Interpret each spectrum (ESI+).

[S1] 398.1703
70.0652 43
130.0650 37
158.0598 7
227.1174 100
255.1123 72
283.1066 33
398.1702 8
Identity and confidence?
Likely formula C21H23N3O5 ([M+H]+, ion C21H24N3O5+). Likely class: Carboxylic acids and derivatives. Retention time: 4.9 min.
Annotated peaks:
  70.0652 C4H8N+
  130.0650 C9H8N+
  158.0598 C10H8NO+
  227.1174 C14H15N2O+
  255.1123 C15H15N2O2+
  283.1066 C16H15N2O3+
  398.1702 C21H24N3O5+ precursor

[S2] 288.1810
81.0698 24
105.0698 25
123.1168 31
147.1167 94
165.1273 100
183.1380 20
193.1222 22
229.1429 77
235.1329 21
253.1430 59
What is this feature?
Likely formula C14H22O5 ([M+NH4]+, ion C14H26NO5+). Retention time: 5.0 min.
Annotated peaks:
  81.0698 C6H9+
  105.0698 C8H9+
  123.1168 C9H15+
  147.1167 C11H15+
  165.1273 C11H17O+
  183.1380 C11H19O2+
  193.1222 C12H17O2+ loss of C2H9NO3
  229.1429 C12H21O4+ loss of C2H5NO
  235.1329 C14H19O3+ loss of 2 H2O + NH3
  253.1430 C14H21O4+ loss of H2O + NH3

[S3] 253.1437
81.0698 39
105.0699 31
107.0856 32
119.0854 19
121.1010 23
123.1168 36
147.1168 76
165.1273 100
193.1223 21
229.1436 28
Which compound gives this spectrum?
Composition C14H21O4+; not identified further. May be an in-source fragment of S2. Retention time: 5.0 min.
Annotated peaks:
  81.0698 C6H9+
  105.0699 C8H9+
  107.0856 C8H11+
  119.0854 C9H11+
  121.1010 C9H13+
  123.1168 C9H15+
  147.1168 C11H15+
  165.1273 C11H17O+ loss of C3H4O3
  193.1223 C12H17O2+ loss of C2H4O2

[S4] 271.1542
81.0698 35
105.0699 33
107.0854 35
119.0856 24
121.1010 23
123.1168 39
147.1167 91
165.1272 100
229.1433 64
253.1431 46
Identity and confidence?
Likely formula C14H22O5 ([M+H]+, ion C14H23O5+). Retention time: 5.0 min.
Annotated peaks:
  81.0698 C6H9+
  105.0699 C8H9+
  107.0854 C8H11+
  119.0856 C9H11+
  121.1010 C9H13+
  123.1168 C9H15+
  147.1167 C11H15+
  165.1272 C11H17O+
  229.1433 C12H21O4+ loss of C2H2O
  253.1431 C14H21O4+ loss of H2O

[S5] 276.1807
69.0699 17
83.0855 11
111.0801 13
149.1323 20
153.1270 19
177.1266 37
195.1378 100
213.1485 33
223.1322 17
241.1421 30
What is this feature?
Composition C13H26NO5+; not identified further. Retention time: 5.0 min.
Annotated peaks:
  69.0699 C5H9+
  83.0855 C6H11+
  111.0801 C7H11O+
  149.1323 C11H17+
  153.1270 C10H17O+
  177.1266 C12H17O+ loss of CH9NO4
  195.1378 C12H19O2+ loss of CH7NO3
  213.1485 C12H21O3+ loss of CH5NO2
  223.1322 C13H19O3+ loss of 2 H2O + NH3

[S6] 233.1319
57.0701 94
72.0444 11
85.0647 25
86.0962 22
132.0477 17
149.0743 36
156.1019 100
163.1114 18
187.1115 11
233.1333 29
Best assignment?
Likely formula C10H20N2O2S ([M+H]+, ion C10H21N2O2S+). Likely class: Carboxylic acids and derivatives. Retention time: 5.2 min.
Annotated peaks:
  57.0701 C4H9+
  72.0444 C3H6NO+
  85.0647 C5H9O+
  86.0962 C5H12N+
  132.0477 C5H10NOS+
  149.0743 C5H13N2OS+ loss of C5H8O
  156.1019 C8H14NO2+ loss of C2H7NS
  233.1333 C10H21N2O2S+ precursor
Possible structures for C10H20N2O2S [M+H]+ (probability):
  CCC(C)C(=O)NCCC(=O)NCCS (in silico) 0.15
  something else 0.85

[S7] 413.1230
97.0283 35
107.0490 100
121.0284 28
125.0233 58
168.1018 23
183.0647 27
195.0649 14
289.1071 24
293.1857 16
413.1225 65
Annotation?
Likely formula C22H20O8 ([M+H]+, ion C22H21O8+). Retention time: 5.6 min.
Annotated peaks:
  97.0283 C5H5O2+
  107.0490 C7H7O+
  121.0284 C7H5O2+
  125.0233 C6H5O3+
  183.0647 C9H11O4+
  195.0649 C10H11O4+
  289.1071 C16H17O5+
  413.1225 C22H21O8+ precursor

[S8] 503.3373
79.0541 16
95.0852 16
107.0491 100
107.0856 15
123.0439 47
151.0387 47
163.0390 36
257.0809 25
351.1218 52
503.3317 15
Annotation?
Composition C30H47O6+; not identified further. Retention time: 5.6 min.
Annotated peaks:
  79.0541 C6H7+
  95.0852 C7H11+
  107.0491 C7H7O+
  107.0856 C8H11+
  123.0439 C7H7O2+
  151.0387 C8H7O3+
  163.0390 C9H7O3+
  257.0809 C15H13O4+
  503.3317 C30H47O6+ precursor

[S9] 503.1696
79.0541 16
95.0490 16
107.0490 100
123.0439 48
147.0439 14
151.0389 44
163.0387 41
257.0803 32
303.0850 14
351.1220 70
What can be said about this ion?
Likely formula C29H26O8 ([M+H]+, ion C29H27O8+). Likely class: Diarylheptanoids. Retention time: 5.6 min.
Annotated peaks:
  79.0541 C6H7+
  95.0490 C6H7O+
  107.0490 C7H7O+
  123.0439 C7H7O2+
  147.0439 C9H7O2+
  151.0389 C8H7O3+
  163.0387 C9H7O3+
  257.0803 C15H13O4+
  303.0850 C16H15O6+
  351.1220 C21H19O5+

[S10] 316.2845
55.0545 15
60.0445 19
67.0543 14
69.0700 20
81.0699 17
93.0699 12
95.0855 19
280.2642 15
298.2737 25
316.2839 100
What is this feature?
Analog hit: SPB 17:1;O2 | [M+H]+ | delta +30.0106 | +CH2O. That gives C18H37NO3 ([M+H]+). Treat the relationship as a lead only. Retention time: 5.7 min.
Annotated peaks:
  55.0545 C4H7+
  60.0445 C2H6NO+
  67.0543 C5H7+
  69.0700 C5H9+
  81.0699 C6H9+
  93.0699 C7H9+
  95.0855 C7H11+
  280.2642 C18H34NO+ loss of 2 H2O
  298.2737 C18H36NO2+ loss of H2O
  316.2839 C18H38NO3+ precursor

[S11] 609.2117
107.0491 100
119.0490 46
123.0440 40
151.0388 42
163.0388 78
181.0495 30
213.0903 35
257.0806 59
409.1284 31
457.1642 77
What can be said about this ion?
Likely formula C36H32O9 ([M+H]+, ion C36H33O9+). Retention time: 5.7 min.
Annotated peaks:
  107.0491 C7H7O+
  119.0490 C8H7O+
  123.0440 C7H7O2+
  151.0388 C8H7O3+
  163.0388 C9H7O3+
  181.0495 C9H9O4+
  213.0903 C14H13O2+
  257.0806 C15H13O4+
  409.1284 C23H21O7+
  457.1642 C28H25O6+

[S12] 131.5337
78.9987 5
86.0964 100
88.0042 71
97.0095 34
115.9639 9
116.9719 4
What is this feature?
Not annotated. Retention time: 5.8 min.

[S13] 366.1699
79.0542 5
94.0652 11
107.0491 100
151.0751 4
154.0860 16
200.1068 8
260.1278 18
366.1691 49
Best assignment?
Composition C22H24NO4+; not identified further. Retention time: 6.0 min.
Annotated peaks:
  79.0542 C6H7+
  94.0652 C6H8N+
  107.0491 C7H7O+
  151.0751 C9H11O2+
  154.0860 C8H12NO2+
  200.1068 C13H14NO+
  260.1278 C15H18NO3+
  366.1691 C22H24NO4+ precursor

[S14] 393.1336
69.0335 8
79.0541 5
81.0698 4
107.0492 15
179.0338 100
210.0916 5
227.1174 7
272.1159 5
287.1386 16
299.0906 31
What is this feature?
Likely formula C23H20O6 ([M+H]+, ion C23H21O6+). Likely class: Diarylheptanoids. Retention time: 6.1 min.
Annotated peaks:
  69.0335 C4H5O+
  79.0541 C6H7+
  81.0698 C6H9+
  107.0492 C7H7O+
  179.0338 C9H7O4+
  299.0906 C17H15O5+ loss of C6H6O
Possible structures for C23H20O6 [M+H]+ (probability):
  COc1cc(O)c(Cc2ccccc2O)c(O)c1C(=O)C=Cc1ccc(O)cc1 0.09
  COc1cc(O)c(Cc2ccccc2O)c2c1C(=O)CC(c1ccc(O)cc1)O2 (in silico) 0.05
  Methylphelligrin B, COc1cc(O)c2c(c1Cc1ccccc1O)OC(c1ccc(O)cc1)CC2=O 0.05
  methylphelligrin A, COc1cc2c(c(O)c1Cc1ccccc1O)C(=O)CC(c1ccc(O)cc1)O2 0.04
  something else 0.77

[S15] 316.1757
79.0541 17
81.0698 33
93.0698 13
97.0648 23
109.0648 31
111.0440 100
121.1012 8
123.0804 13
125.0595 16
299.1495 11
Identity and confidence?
Likely formula C15H22O6 ([M+NH4]+, ion C15H26NO6+). Retention time: 6.1 min.
Annotated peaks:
  79.0541 C6H7+
  81.0698 C6H9+
  93.0698 C7H9+
  97.0648 C6H9O+
  109.0648 C7H9O+
  111.0440 C6H7O2+
  121.1012 C9H13+
  123.0804 C8H11O+
  125.0595 C7H9O2+
  299.1495 C15H23O6+ loss of NH3

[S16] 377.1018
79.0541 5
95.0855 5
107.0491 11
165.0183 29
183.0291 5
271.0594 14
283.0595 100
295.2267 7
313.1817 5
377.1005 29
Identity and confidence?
Likely formula C22H16O6 ([M+H]+, ion C22H17O6+). Likely class: Diarylheptanoids. Retention time: 6.2 min.
Annotated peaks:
  79.0541 C6H7+
  107.0491 C7H7O+
  165.0183 C8H5O4+
  183.0291 C8H7O5+
  271.0594 C15H11O5+
  283.0595 C16H11O5+ loss of C6H6O
  377.1005 C22H17O6+ precursor

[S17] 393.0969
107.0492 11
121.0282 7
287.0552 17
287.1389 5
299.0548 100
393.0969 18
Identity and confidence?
Likely formula C22H16O7 ([M+H]+, ion C22H17O7+). Likely class: Diarylheptanoids. Retention time: 6.2 min.
Annotated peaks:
  107.0492 C7H7O+
  121.0282 C7H5O2+
  287.0552 C15H11O6+
  299.0548 C16H11O6+ loss of C6H6O
  393.0969 C22H17O7+ precursor

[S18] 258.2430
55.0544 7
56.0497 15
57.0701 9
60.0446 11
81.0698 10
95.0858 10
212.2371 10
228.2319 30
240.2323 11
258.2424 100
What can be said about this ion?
Composition C15H32NO2+; not identified further. Retention time: 6.2 min.
Annotated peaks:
  55.0544 C4H7+
  56.0497 C3H6N+
  57.0701 C4H9+
  60.0446 C2H6NO+
  81.0698 C6H9+
  95.0858 C7H11+
  212.2371 C14H30N+ loss of CH2O2
  228.2319 C14H30NO+ loss of CH2O
  240.2323 C15H30NO+ loss of H2O
  258.2424 C15H32NO2+ precursor

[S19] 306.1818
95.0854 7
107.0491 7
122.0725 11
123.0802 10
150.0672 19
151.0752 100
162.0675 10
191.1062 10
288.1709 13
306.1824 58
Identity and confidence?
Level 4: C16H23N3O3 | [M+H]+. Retention time: 6.4 min.
Annotated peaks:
  95.0854 C7H11+
  107.0491 C7H7O+
  122.0725 C8H10O+•
  123.0802 C8H11O+
  150.0672 C9H10O2+•
  151.0752 C9H11O2+
  191.1062 C12H15O2+
  288.1709 C16H22N3O2+ loss of H2O
  306.1824 C16H24N3O3+ precursor

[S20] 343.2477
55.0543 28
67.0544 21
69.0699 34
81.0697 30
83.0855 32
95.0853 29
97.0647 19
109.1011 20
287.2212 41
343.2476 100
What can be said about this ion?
Likely formula C19H34O5 ([M+H]+, ion C19H35O5+). Retention time: 6.6 min.
Annotated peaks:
  55.0543 C4H7+
  67.0544 C5H7+
  69.0699 C5H9+
  81.0697 C6H9+
  83.0855 C6H11+
  95.0853 C7H11+
  97.0647 C6H9O+
  109.1011 C8H13+
  287.2212 C16H31O4+ loss of C3H4O
  343.2476 C19H35O5+ precursor

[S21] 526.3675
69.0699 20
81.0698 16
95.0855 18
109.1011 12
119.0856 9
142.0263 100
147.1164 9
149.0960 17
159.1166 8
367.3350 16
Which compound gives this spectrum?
C29H53NO5P+ fits the precursor and fragments; [M+H]+ of C29H52NO5P. Structure not assigned. Retention time: 6.7 min.
Annotated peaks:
  69.0699 C5H9+
  81.0698 C6H9+
  95.0855 C7H11+
  109.1011 C8H13+
  119.0856 C9H11+
  142.0263 C2H9NO4P+
  147.1164 C11H15+
  149.0960 C10H13O+
  159.1166 C12H15+
  367.3350 C27H43+

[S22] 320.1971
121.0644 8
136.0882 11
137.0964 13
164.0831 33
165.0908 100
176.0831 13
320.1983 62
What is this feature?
No annotation. Retention time: 6.7 min.

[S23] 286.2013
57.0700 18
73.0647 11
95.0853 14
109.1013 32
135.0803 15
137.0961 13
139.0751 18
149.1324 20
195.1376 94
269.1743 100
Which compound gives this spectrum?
Likely formula C15H24O4 ([M+NH4]+, ion C15H28NO4+). Retention time: 6.9 min.
Annotated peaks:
  57.0700 C4H9+
  73.0647 C4H9O+
  95.0853 C7H11+
  109.1013 C8H13+
  135.0803 C9H11O+
  137.0961 C9H13O+
  139.0751 C8H11O2+
  149.1324 C11H17+
  195.1376 C12H19O2+ loss of C3H9NO2
  269.1743 C15H25O4+ loss of NH3

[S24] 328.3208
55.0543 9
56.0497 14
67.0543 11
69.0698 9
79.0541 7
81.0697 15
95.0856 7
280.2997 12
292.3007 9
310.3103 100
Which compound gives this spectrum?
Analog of 1-(hydroxyamino)pentadecan-2-ol (CCCCCCCCCCCCCC(O)CNO); mass difference +68.0626, +C5H8. Formula C20H41NO2, [M+H]+. Treat the relationship as a lead only. Retention time: 7.2 min.
Annotated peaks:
  55.0543 C4H7+
  56.0497 C3H6N+
  67.0543 C5H7+
  69.0698 C5H9+
  81.0697 C6H9+
  95.0856 C7H11+
  292.3007 C20H38N+ loss of 2 H2O
  310.3103 C20H40NO+ loss of H2O

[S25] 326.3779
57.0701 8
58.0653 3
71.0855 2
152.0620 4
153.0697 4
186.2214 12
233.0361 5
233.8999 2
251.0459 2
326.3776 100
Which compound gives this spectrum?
Composition C22H48N+; not identified further. Likely class: Organonitrogen compounds. Retention time: 7.3 min.
Annotated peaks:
  57.0701 C4H9+
  58.0653 C3H8N+
  71.0855 C5H11+
  186.2214 C12H28N+
  326.3776 C22H48N+ precursor

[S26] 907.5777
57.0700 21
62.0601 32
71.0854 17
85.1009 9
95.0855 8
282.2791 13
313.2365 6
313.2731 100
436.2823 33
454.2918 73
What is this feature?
Composition C42H89N2O14P2+; not identified further. Likely class: Glycerophospholipids. Retention time: 7.7 min.
Annotated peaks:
  57.0700 C4H9+
  62.0601 C2H8NO+
  71.0854 C5H11+
  85.1009 C6H13+
  95.0855 C7H11+
  282.2791 C18H36NO+
  313.2365 C18H33O4+
  313.2731 C19H37O3+
  436.2823 C21H43NO6P+
  454.2918 C21H45NO7P+

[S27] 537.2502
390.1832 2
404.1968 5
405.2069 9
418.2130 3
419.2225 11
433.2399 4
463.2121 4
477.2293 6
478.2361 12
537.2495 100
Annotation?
Likely formula C32H32N4O4 ([M+H]+, ion C32H33N4O4+). Likely class: Tetrapyrroles and derivatives. Retention time: 8.0 min.
Annotated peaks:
  404.1968 C24H26N3O3+
  405.2069 C27H25N4+
  418.2130 C25H28N3O3+
  463.2121 C29H27N4O2+ loss of C3H6O2
  477.2293 C30H29N4O2+ loss of C2H4O2
  537.2495 C32H33N4O4+ precursor
Possible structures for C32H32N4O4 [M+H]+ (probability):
  C=Cc1c(C)c2cc3cc(C)c(cc4nc(cc5nc(cc1[nH]2)C(C)=C5CCC(=O)O)C(CCC(=O)O)=C4C)[nH]3 0.26
  CCC1=C(C)C2=CC3=NC(=CC4=NC(=CC5=NC(=CC1=N2)C(C)=C5)C(C)=C4CCC(=O)O)C(CCC(=O)O)=C3C 0.12
  C=Cc1c(C)c2cc3nc(cc4[nH]c(cc5nc(cc1[nH]2)C(C)=C5CC)c(C)c4C(=O)O)C(CCC(=O)O)=C3C 0.03
  something else 0.59

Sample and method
Organism: Mus musculus
Mass spectrometer: Q Exactive
Study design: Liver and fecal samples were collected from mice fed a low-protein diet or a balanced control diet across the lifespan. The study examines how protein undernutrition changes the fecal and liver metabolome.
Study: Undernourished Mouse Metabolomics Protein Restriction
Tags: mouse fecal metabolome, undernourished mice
